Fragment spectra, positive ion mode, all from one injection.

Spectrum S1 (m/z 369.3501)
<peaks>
369.3514; I=100 (precursor)
287.2732; I=5 (C21H35+)
273.2576; I=4 (C20H33+)
259.2419; I=6 (C19H31+)
257.2262; I=5 (C19H29+)
247.2419; I=2 (C18H31+)
243.2105; I=6 (C18H27+)
233.2263; I=5 (C17H29+)
229.1949; I=3 (C17H25+)
219.2106; I=3 (C16H27+)
217.1950; I=2 (C16H25+)
215.1793; I=6 (C16H23+)
205.1951; I=2 (C15H25+)
203.1794; I=4 (C15H23+)
201.1638; I=3 (C15H21+)
189.1638; I=5 (C14H21+)
175.1480; I=7 (C13H19+)
163.1480; I=3 (C12H19+)
161.1324; I=15 (C12H17+)
149.1324; I=6 (C11H17+)
147.1168; I=14 (C11H15+)
135.1168; I=11 (C10H15+)
133.1012; I=3 (C10H13+)
123.1168; I=4 (C9H15+)
121.1010; I=3 (C9H13+)
111.1167; I=2 (C8H15+)
109.1010; I=6 (C8H13+)
95.0852; I=5 (C7H11+)
</peaks>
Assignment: The ion is C27H45+. Elutes at 28.3 min.

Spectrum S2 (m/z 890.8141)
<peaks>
823.9774; I=3
814.9596; I=3
617.5497; I=12 (C40H73O4+)
605.5501; I=4 (C39H73O4+)
603.5331; I=50 (C39H71O4+)
591.5343; I=100 (C38H71O4+)
589.5171; I=8 (C38H69O4+)
577.5168; I=10 (C37H69O4+)
538.9615; I=2
485.1779; I=2
476.4582; I=2
426.4285; I=2
366.9290; I=2
351.2894; I=2
339.2892; I=3
296.1544; I=3
265.2520; I=18 (C18H33O+)
247.2397; I=4
230.8527; I=2
230.1092; I=2
149.1313; I=4
135.1164; I=6 (C10H15+)
123.1166; I=5 (C9H15+)
121.1010; I=5 (C9H13+)
111.1165; I=4
109.1008; I=9 (C8H13+)
97.1008; I=7 (C7H13+)
95.0853; I=11 (C7H11+)
</peaks>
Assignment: Level 3: TG 53:2 | C56H104O6 | [M+NH4]+. Elutes at 28.3 min.

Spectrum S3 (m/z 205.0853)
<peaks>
205.0868; I=6 (precursor)
174.8150; I=6
163.1481; I=12
149.1324; I=99
148.1208; I=8
135.1167; I=57
123.1164; I=25
121.1010; I=78 (C9H13+)
109.1010; I=32
107.0853; I=82 (C8H11+)
95.0854; I=28
93.0695; I=100 (C7H9+)
91.0541; I=11 (C7H7+)
</peaks>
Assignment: The ion is C12H13O3+. Elutes at 28.3 min.

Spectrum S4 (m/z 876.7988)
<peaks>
867.2983; I=3
791.1855; I=4
789.2094; I=3
603.5342; I=65 (C39H71O4+)
579.5359; I=19 (C37H71O4+)
577.5183; I=100 (C37H69O4+)
575.5017; I=18 (C37H67O4+)
467.7825; I=3
464.8687; I=3
456.0122; I=4
410.6514; I=3
339.2899; I=5 (C21H39O3+)
313.2741; I=6 (C19H37O3+)
306.7087; I=3
265.2528; I=11 (C18H33O+)
258.2818; I=3
247.2406; I=7
239.2361; I=7 (C16H31O+)
196.0259; I=3
141.1354; I=4
135.1169; I=4 (C10H15+)
123.1168; I=8 (C9H15+)
121.1015; I=5 (C9H13+)
115.9046; I=3
109.1007; I=9 (C8H13+)
103.1342; I=3
97.1006; I=6 (C7H13+)
95.0854; I=12 (C7H11+)
</peaks>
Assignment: Lipid: TG 52:2 (C55H102O6, [M+NH4]+). Elutes at 28.2 min.

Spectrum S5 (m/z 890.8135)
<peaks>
690.0768; I=6
603.5342; I=54 (C39H71O4+)
591.5349; I=100 (C38H71O4+)
438.1169; I=5
339.2914; I=7
319.0025; I=5
276.1210; I=5
265.2513; I=14 (C18H33O+)
258.7751; I=5
253.9018; I=5
185.1023; I=5
151.1023; I=6
135.1163; I=10 (C10H15+)
135.0802; I=5 (C9H11O+)
121.1011; I=6 (C9H13+)
119.0888; I=5
109.1009; I=10 (C8H13+)
95.0850; I=10 (C7H11+)
</peaks>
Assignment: triacylglycerol; TG 53:2; C56H104O6; [M+NH4]+. Sum composition; the individual chains are not resolved. Elutes at 28.1 min.

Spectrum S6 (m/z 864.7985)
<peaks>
605.5503; I=12 (C39H73O4+)
591.5341; I=98 (C38H71O4+)
579.5311; I=8
577.5181; I=79 (C37H69O4+)
565.5179; I=100 (C36H69O4+)
563.5032; I=19 (C36H67O4+)
551.5032; I=7 (C35H67O4+)
339.2885; I=2
327.2887; I=2
313.2731; I=3
265.2521; I=14 (C18H33O+)
253.2527; I=7 (C17H33O+)
247.2420; I=5 (C18H31+)
239.2366; I=10 (C16H31O+)
165.1643; I=2
151.1478; I=3
149.1319; I=4
137.1327; I=5 (C10H17+)
135.1166; I=7 (C10H15+)
125.1321; I=2
123.1167; I=8 (C9H15+)
121.1012; I=5 (C9H13+)
111.1168; I=5 (C8H15+)
109.1009; I=16 (C8H13+)
97.1009; I=10 (C7H13+)
95.0852; I=22 (C7H11+)
</peaks>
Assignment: [M+NH4]+ of TG 51:1, C54H102O6 (rule-based lipid annotation). Elutes at 28.3 min.

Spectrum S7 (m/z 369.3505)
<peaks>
369.3517; I=100 (precursor)
287.2734; I=6 (C21H35+)
273.2576; I=5 (C20H33+)
259.2421; I=8 (C19H31+)
257.2264; I=7 (C19H29+)
247.2422; I=4 (C18H31+)
243.2107; I=8 (C18H27+)
233.2264; I=6 (C17H29+)
229.1951; I=5 (C17H25+)
219.2107; I=4 (C16H27+)
217.1951; I=3 (C16H25+)
215.1795; I=9 (C16H23+)
205.1952; I=3 (C15H25+)
203.1796; I=6 (C15H23+)
201.1640; I=4 (C15H21+)
189.1639; I=8 (C14H21+)
175.1481; I=11 (C13H19+)
163.1481; I=5 (C12H19+)
161.1325; I=23 (C12H17+)
149.1324; I=10 (C11H17+)
147.1169; I=21 (C11H15+)
135.1169; I=16 (C10H15+)
133.1012; I=4 (C10H13+)
123.1169; I=6 (C9H15+)
121.1011; I=5 (C9H13+)
109.1011; I=12 (C8H13+)
97.1009; I=3 (C7H13+)
95.0852; I=8 (C7H11+)
</peaks>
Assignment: The ion is C27H45+. Elutes at 28.2 min.

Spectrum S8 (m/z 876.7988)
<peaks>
859.7571; I=10
605.5346; I=4
603.5369; I=59
579.5024; I=20
578.2322; I=3
577.5164; I=100 (C37H69O4+)
575.6412; I=15
551.5172; I=2
</peaks>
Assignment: Lipid: TG 52:2 (C55H102O6, [M+NH4]+). Only the total of carbons and double bonds is known. Elutes at 28.2 min.

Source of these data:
Source: Homo sapiens
Study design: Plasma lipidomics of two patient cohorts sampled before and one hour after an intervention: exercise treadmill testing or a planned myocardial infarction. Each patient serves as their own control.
Sample metadata: method: LC-MS positive mode, Orbitrap Velos, CSH column; material: plasma; extract: modified Folch chloroform/methanol
Project: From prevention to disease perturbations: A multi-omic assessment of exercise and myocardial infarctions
